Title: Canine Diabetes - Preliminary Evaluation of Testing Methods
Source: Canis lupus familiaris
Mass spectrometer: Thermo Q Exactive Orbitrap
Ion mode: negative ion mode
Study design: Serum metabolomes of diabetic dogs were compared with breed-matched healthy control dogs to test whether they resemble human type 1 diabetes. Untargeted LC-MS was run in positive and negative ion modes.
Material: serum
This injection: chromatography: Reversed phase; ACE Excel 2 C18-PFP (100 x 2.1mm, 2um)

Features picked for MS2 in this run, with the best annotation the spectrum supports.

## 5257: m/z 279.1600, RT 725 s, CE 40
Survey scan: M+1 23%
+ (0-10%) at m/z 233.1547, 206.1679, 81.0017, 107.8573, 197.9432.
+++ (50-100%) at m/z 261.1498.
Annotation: The ion is C16H23O4-. (p = 0.99).
Peak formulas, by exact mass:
m/z 261.1498 C16H21O3- (loss of H2O)
m/z 233.1547 C15H21O2- (loss of CH2O2)

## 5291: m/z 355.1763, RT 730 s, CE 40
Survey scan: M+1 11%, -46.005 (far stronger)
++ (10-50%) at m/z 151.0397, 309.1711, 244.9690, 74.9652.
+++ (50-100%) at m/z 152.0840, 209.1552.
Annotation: Ion formula probably C18H27O7-. (p = 0.53).
Peak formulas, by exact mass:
m/z 309.1711 C17H25O5- (loss of CH2O2)
m/z 209.1552 C13H21O2-
m/z 152.0840 C9H12O2-•
m/z 151.0397 C8H7O3-

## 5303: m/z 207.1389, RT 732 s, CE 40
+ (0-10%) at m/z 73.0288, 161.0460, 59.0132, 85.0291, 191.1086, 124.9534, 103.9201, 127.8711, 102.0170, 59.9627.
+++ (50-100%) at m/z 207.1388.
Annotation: The ion is C13H19O2-. (p = 0.92).
Peak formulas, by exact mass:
m/z 207.1388 precursor
m/z 191.1086 C12H15O2- (loss of CH4)
m/z 85.0291 C4H5O2-
m/z 73.0288 C3H5O2-
m/z 59.0132 C2H3O2-

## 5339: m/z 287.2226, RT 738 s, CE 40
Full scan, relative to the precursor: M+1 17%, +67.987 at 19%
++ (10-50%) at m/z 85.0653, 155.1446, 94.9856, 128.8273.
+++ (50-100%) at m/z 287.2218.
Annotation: The ion is C16H31O4-. (p = 0.96).
Peak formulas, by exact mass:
m/z 287.2218 precursor
m/z 155.1446 C10H19O-
m/z 85.0653 C5H9O-

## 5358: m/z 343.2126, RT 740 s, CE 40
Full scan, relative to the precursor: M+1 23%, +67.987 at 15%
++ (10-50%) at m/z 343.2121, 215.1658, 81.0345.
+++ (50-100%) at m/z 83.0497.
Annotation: C18H31O6-; most likely C18H32O6 as [M-H]-. No structure assigned. (p = 1.00).
Peak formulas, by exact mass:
m/z 343.2121 precursor
m/z 215.1658 C12H23O3-
m/z 83.0497 C5H7O-
m/z 81.0345 C5H5O-
Candidates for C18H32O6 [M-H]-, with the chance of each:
O=C(O)CCCCCCCCCCCOC(=O)CCCCC(=O)O (in silico) 16%
something else 84%

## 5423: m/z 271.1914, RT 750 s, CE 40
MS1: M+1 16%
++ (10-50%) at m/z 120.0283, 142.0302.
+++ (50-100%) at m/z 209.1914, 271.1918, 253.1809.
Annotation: C15H27O4-; most likely C15H28O4 as [M-H]-. No structure assigned. Class: Fatty Acyls. (p = 0.98).
Peak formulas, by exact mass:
m/z 271.1918 precursor
m/z 253.1809 C15H25O3- (loss of H2O)
m/z 209.1914 C14H25O- (loss of CH2O3)
Candidates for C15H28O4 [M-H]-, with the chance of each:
Pentadecanedioic acid, O=C(O)CCCCCCCCCCCCCC(=O)O 46%
2,6,10-trimethyldodecanedioic acid, CC(CCCC(C)CC(=O)O)CCCC(C)C(=O)O 4%
something else 50%

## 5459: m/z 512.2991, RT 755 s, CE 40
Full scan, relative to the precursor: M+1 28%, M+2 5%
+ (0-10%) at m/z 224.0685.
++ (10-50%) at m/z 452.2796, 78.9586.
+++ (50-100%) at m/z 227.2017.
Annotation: Fragments are those of a lysophosphatidylcholine. Mass fits LPC 14:0, C22H46NO7P, as [M+HCOO]-.
Peak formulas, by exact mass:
m/z 452.2796 C21H43NO7P- (loss of C2H4O2)
m/z 227.2017 C14H27O2-
m/z 224.0685 C7H15NO5P-
m/z 78.9586 O3P-

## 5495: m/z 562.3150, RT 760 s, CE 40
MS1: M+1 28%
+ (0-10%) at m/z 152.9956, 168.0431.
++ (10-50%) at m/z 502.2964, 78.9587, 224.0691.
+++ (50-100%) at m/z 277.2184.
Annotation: lysophosphatidylcholine; LPC 18:3; C26H48NO7P; [M+HCOO]-.
Peak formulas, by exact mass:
m/z 277.2184 C18H29O2-
m/z 224.0691 C7H15NO5P-
m/z 168.0431 C4H11NO4P-
m/z 152.9956 C3H6O5P-
m/z 78.9587 O3P-

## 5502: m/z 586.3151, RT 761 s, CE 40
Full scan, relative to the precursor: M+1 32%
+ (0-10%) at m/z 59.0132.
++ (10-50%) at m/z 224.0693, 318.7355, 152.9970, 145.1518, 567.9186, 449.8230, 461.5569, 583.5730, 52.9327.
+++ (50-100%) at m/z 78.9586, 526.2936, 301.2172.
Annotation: Lipid: LPC 20:5 (C28H48NO7P, [M+HCOO]-).
Peak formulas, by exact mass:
m/z 526.2936 C27H45NO7P- (loss of C2H4O2)
m/z 301.2172 C20H29O2-
m/z 224.0693 C7H15NO5P-
m/z 78.9586 O3P-
m/z 59.0132 C2H3O2-

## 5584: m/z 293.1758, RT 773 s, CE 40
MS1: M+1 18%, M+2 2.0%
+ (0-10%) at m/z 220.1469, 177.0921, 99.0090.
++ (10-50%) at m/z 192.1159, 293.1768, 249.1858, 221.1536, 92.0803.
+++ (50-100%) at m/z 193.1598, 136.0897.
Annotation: The ion is C17H25O4-. (p = 1.00).
Peak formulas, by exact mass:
m/z 293.1768 precursor
m/z 249.1858 C16H25O2- (loss of CO2)
m/z 193.1598 C13H21O-
m/z 192.1159 C12H16O2-•
m/z 177.0921 C11H13O2-
m/z 136.0897 C9H12O-•
m/z 99.0090 C4H3O3-

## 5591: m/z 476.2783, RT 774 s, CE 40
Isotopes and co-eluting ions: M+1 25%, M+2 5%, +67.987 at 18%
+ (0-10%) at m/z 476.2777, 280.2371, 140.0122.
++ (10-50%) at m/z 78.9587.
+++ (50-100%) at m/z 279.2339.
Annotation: [M-H]- of LPE 18:2, C23H44NO7P (rule-based lipid annotation).
Peak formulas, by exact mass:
m/z 476.2777 precursor
m/z 279.2339 C18H31O2-
m/z 78.9587 O3P-

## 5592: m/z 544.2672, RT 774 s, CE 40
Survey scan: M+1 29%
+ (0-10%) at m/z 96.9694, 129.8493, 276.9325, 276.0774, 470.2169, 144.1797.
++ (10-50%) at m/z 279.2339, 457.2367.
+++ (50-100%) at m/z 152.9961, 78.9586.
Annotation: [M-H]- of LPS 20:4, C26H44NO9P. (p = 0.94).
Peak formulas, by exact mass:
m/z 457.2367 C23H38O7P- (loss of C3H5NO2)
m/z 279.2339 C18H31O2-
m/z 152.9961 C3H6O5P-
m/z 96.9694 H2O4P-
m/z 78.9586 O3P-

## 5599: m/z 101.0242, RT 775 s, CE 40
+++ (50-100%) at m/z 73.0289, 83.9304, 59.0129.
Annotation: The ion is C4H5O3-. (p = 0.99).
Peak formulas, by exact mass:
m/z 73.0289 C3H5O2- (loss of CO)
m/z 59.0129 C2H3O2- (loss of C2H2O)

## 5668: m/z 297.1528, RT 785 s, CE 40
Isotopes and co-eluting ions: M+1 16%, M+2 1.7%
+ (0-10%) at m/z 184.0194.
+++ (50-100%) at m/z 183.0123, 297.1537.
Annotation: C16H25O3S-; most likely C16H26O3S as [M-H]-. No structure assigned. Class: Benzene and substituted derivatives. (p = 1.00).
Peak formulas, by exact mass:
m/z 297.1537 precursor
m/z 183.0123 C8H7O3S-
Candidates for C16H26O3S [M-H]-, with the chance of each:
4-decan-3-ylbenzenesulfonic acid, CCCCCCCC(CC)c1ccc(S(=O)(=O)O)cc1 19%
4-decan-2-ylbenzenesulfonic acid, CCCCCCCCC(C)c1ccc(S(=O)(=O)O)cc1 7%
4-decylbenzenesulfonic acid, CCCCCCCCCCc1ccc(S(=O)(=O)O)cc1 5%
4-decan-5-ylbenzenesulfonic acid, CCCCCC(CCCC)c1ccc(S(=O)(=O)O)cc1 4%
C10-LAS, CCCCCCC(CCC)c1ccc(S(=O)(=O)O)cc1 4%
something else 61%

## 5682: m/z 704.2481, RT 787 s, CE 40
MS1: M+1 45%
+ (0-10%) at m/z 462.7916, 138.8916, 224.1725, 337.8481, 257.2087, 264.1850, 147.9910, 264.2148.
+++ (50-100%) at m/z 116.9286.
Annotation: Unknown.

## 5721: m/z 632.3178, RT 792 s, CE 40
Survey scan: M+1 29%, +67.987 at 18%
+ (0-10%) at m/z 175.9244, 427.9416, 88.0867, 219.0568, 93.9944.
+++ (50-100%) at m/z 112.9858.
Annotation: The ion is C28H52NNaO11P-. Another ion of the same compound would help confirm this. (p = 0.96).
Peak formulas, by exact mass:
m/z 112.9858 C2H2NaO4-
m/z 93.9944 C4NO2-

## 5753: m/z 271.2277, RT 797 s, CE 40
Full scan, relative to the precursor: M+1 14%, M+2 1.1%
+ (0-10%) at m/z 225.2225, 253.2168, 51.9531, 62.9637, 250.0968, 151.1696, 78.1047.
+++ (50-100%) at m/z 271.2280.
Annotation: The ion is C16H31O3-. Class: Fatty Acyls. (p = 1.00).
Peak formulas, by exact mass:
m/z 271.2280 precursor
m/z 253.2168 C16H29O2- (loss of H2O)
m/z 225.2225 C15H29O- (loss of CH2O2)

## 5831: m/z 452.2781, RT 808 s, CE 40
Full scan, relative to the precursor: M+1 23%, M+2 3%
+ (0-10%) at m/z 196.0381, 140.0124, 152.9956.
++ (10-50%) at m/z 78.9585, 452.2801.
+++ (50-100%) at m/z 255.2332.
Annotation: lysophosphatidylethanolamine; LPE 16:0; C21H44NO7P; [M-H]-.
Peak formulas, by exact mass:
m/z 452.2801 precursor
m/z 255.2332 C16H31O2-
m/z 196.0381 C5H11NO5P-
m/z 140.0124 C2H7NO4P-
m/z 78.9585 O3P-

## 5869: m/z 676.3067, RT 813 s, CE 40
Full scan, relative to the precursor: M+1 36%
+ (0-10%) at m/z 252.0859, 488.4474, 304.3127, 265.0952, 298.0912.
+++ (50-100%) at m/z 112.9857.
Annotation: Unassigned.

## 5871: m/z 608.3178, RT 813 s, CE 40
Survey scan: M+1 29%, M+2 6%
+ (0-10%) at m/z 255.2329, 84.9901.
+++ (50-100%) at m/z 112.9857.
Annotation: The ion is C26H52NNaO11P-. Another ion of the same compound would help confirm this. (p = 0.97).
Peak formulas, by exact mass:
m/z 255.2329 C16H31O2-
m/z 112.9857 C2H2NaO4-

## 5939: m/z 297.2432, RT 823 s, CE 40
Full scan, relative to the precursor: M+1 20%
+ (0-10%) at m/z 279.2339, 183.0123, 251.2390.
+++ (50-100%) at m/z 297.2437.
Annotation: The ion is C18H33O3-. Class: Fatty Acyls. (p = 1.00).
Peak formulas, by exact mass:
m/z 297.2437 precursor
m/z 279.2339 C18H31O2- (loss of H2O)
m/z 251.2390 C17H31O- (loss of CH2O2)

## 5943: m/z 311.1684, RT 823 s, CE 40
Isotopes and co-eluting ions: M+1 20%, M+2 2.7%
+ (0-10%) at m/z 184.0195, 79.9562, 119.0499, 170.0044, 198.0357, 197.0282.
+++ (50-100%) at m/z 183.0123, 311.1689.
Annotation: C17H27O3S-; most likely C17H28O3S as [M-H]-. No structure assigned. Class: Benzene and substituted derivatives. (p = 0.99).
Peak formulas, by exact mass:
m/z 311.1689 precursor
m/z 183.0123 C8H7O3S-
Candidates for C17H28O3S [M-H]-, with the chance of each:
4-undecan-3-ylbenzenesulfonic acid, CCCCCCCCC(CC)c1ccc(S(=O)(=O)O)cc1 13%
4-undecan-6-ylbenzenesulfonic acid, CCCCCC(CCCCC)c1ccc(S(=O)(=O)O)cc1 11%
C11-LAS, CCCCCCC(CCCC)c1ccc(S(=O)(=O)O)cc1 7%
4-undecan-2-ylbenzenesulfonic acid, CCCCCCCCCC(C)c1ccc(S(=O)(=O)O)cc1 7%
something else 62%

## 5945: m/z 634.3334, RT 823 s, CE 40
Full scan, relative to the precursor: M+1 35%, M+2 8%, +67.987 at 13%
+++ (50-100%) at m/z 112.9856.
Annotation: The ion is C28H54NNaO11P-. Another ion of the same compound would help confirm this. (p = 0.98).
Peak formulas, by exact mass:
m/z 112.9856 C2H2NaO4-

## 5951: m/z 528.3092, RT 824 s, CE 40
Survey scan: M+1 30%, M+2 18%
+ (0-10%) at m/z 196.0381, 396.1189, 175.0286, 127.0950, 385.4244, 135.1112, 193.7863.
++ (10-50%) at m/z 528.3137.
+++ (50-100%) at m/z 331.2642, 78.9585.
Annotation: [M-H]- of LPE 22:4, C27H48NO7P (rule-based lipid annotation).
Peak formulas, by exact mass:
m/z 528.3137 precursor
m/z 331.2642 C22H35O2-
m/z 196.0381 C5H11NO5P-
m/z 78.9585 O3P-

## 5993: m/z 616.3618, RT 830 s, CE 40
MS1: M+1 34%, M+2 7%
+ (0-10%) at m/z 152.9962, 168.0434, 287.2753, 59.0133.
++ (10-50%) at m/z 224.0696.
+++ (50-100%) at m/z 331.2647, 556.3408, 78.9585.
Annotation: LPC 22:4, C30H54NO7P, [M+HCOO]-; lysophosphatidylcholine by its class-specific fragments. The chain is known only by its carbons and double bonds.
Peak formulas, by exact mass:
m/z 556.3408 C29H51NO7P- (loss of C2H4O2)
m/z 331.2647 C22H35O2-
m/z 224.0696 C7H15NO5P-
m/z 168.0434 C4H11NO4P-
m/z 152.9962 C3H6O5P-
m/z 78.9585 O3P-
